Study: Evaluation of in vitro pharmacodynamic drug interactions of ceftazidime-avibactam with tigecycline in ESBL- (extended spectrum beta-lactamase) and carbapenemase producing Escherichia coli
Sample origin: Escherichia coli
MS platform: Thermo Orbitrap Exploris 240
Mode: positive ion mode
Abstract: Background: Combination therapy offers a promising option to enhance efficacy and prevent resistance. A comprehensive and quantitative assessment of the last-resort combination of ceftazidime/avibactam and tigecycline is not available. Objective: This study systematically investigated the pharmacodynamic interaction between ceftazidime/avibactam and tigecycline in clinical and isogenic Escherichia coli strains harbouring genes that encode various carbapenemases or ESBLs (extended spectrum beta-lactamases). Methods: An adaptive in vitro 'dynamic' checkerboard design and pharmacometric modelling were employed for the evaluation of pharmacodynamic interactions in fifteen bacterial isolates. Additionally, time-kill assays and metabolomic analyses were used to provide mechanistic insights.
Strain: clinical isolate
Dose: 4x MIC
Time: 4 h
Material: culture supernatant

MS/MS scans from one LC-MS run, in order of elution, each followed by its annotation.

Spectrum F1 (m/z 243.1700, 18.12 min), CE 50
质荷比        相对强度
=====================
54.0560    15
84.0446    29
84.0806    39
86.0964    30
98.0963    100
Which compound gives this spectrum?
Composition C12H23N2O3+; not identified further.
Peak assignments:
98.0963 C6H12N+
86.0964 C5H12N+
84.0806 C5H10N+
84.0446 C4H6NO+

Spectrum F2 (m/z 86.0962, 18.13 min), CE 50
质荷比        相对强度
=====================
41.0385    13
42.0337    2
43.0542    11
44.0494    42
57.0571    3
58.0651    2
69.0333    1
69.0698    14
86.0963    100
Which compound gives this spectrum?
Composition C5H12N+; not identified further.
Peak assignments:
86.0963 C5H12N+ precursor
69.0698 C5H9+ (loss of NH3)
58.0651 C3H8N+ (loss of C2H4)
44.0494 C2H6N+ (loss of C3H6)
43.0542 C3H7+ (loss of C2H5N)
42.0337 C2H4N+ (loss of C3H8)
41.0385 C3H5+ (loss of C2H7N)

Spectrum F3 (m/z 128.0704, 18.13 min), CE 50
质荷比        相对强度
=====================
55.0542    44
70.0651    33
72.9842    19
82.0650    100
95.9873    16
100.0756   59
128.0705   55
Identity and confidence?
Composition C6H10NO2+; not identified further.
Peak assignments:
128.0705 C6H10NO2+ precursor
100.0756 C5H10NO+ (loss of CO)
82.0650 C5H8N+ (loss of CH2O2)
70.0651 C4H8N+ (loss of C2H2O2)
55.0542 C4H7+ (loss of C2H3NO2)

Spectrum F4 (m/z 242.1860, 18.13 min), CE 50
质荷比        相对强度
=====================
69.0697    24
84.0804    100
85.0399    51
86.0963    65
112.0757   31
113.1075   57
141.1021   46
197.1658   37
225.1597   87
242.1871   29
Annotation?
C12H24N3O2+; most likely C12H23N3O2 as [M+H]+. No structure assigned.
Peak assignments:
242.1871 C12H24N3O2+ precursor
225.1597 C12H21N2O2+ (loss of NH3)
141.1021 C7H13N2O+
113.1075 C6H13N2+
112.0757 C6H10NO+
86.0963 C5H12N+
85.0399 C3H5N2O+
84.0804 C5H10N+
69.0697 C5H9+
Possible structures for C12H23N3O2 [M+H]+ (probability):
3-(4-aminobutyl)-6-(2-methylpropyl)piperazine-2,5-dione, CC(C)CC1NC(=O)C(CCCCN)NC1=O, p=0.34
3-(4-aminobutyl)-6-[(2S)-butan-2-yl]piperazine-2,5-dione, CCC(C)C1NC(=O)C(CCCCN)NC1=O (in silico), p=0.12
not listed, p=0.54

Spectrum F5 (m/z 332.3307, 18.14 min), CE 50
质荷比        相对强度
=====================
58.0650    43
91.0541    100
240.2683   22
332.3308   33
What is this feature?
Composition C23H42N+; not identified further. Class: Benzene and substituted derivatives.
Peak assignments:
332.3308 C23H42N+ precursor
240.2683 C16H34N+ (loss of C7H8)
91.0541 C7H7+
58.0650 C3H8N+

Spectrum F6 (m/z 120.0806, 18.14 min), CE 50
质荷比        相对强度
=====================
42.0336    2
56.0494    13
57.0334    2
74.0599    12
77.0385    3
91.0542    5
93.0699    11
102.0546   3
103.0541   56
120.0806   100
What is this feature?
Composition C8H10N+; not identified further. May be an in-source fragment.
Peak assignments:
120.0806 C8H10N+ precursor
103.0541 C8H7+ (loss of NH3)
93.0699 C7H9+ (loss of HCN)
91.0542 C7H7+ (loss of CH3N)
77.0385 C6H5+ (loss of C2H5N)
56.0494 C3H6N+ (loss of C5H4)

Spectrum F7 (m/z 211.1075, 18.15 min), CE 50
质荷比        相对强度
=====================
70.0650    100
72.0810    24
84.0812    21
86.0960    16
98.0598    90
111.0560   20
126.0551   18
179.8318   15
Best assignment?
Composition C10H15N2O3+; not identified further.
Peak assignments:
126.0551 C6H8NO2+ (loss of C4H7NO)
111.0560 C5H7N2O+
98.0598 C5H8NO+
86.0960 C5H12N+
84.0812 C5H10N+
72.0810 C4H10N+
70.0650 C4H8N+
Possible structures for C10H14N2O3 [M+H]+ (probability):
Cyclic-Pro-hyp, O=C1C2CC(O)CN2C(=O)C2CCCN12, p=0.10
not listed, p=0.90

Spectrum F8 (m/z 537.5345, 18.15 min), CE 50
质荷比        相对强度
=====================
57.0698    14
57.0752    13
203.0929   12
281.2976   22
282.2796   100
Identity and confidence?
Composition C34H69N2O2+; not identified further.
Peak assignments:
282.2796 C18H36NO+
57.0698 C4H9+
